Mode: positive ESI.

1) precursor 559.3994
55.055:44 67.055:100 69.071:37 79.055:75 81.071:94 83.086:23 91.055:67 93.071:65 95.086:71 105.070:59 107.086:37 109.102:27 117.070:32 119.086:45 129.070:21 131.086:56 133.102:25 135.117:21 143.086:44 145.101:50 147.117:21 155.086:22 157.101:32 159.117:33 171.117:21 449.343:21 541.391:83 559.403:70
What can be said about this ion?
Composition C34H55O6+; not identified further. Estimated probability 0.99. Collision energy 27.5.

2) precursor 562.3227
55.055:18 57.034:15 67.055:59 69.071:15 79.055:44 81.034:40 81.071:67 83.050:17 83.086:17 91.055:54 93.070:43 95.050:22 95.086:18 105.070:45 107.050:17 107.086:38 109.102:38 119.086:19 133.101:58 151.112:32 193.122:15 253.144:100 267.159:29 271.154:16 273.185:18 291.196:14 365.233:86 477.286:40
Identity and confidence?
Likely formula C27H44O11 ([M+NH4]+, ion C27H48NO11+). Estimated probability 0.98. Collision energy 27.5.

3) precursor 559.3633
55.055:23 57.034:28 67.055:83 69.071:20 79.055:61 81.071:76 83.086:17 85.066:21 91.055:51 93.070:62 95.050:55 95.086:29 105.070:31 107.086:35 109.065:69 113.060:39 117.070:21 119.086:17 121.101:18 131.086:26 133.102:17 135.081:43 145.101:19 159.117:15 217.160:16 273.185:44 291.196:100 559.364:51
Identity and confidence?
Composition C33H51O7+; not identified further. Estimated probability 0.94. Collision energy 27.5.

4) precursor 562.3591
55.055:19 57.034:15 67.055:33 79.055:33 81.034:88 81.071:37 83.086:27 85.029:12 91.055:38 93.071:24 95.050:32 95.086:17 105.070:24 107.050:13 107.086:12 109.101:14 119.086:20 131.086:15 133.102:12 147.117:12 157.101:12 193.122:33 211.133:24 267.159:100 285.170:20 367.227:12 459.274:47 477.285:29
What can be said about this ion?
Likely formula C28H48O10 ([M+NH4]+, ion C28H52NO10+). Estimated probability 0.98. Collision energy 27.5.

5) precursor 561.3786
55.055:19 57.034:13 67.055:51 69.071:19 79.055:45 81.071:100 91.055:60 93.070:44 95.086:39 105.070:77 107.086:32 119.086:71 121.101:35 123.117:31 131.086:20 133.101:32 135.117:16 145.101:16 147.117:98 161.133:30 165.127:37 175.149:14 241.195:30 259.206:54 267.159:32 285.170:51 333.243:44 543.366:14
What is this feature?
Composition C33H53O7+; not identified further. Estimated probability 0.98. Collision energy 27.5.

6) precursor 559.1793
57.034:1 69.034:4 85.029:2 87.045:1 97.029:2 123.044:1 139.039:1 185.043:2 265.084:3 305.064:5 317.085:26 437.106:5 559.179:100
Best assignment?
Likely formula C26H32O12 ([M+Na]+, ion C26H32NaO12+). Estimated probability 0.98. Collision energy 27.5.

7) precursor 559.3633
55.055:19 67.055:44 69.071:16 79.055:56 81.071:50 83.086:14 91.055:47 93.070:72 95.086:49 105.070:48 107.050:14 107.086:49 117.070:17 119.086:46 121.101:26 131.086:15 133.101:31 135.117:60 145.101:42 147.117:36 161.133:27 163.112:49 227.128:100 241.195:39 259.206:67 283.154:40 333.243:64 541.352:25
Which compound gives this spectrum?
Fragment formulas: 333.243 C21H33O3+, 259.206 C18H27O+, 227.128 C12H19O4+, 93.070 C7H9+. Composition C33H51O7+; not identified further. Estimated probability 0.96. Collision energy 27.5.

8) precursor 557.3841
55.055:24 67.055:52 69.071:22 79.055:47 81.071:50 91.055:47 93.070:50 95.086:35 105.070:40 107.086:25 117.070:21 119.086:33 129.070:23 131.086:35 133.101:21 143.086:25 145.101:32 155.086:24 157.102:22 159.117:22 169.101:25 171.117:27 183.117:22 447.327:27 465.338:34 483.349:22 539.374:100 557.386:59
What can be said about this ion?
Main product ions: 539.374 C34H51O5+, 93.070 C7H9+, 67.055 C5H7+. Composition C34H53O6+; not identified further. Estimated probability 1.00. Collision energy 27.5.

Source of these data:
Source given for the study: Saraca dives
Mass spectrometer: Q Exactive
Title: Reference metabolome of Saraca dives, several tissues, redundant spectra removed
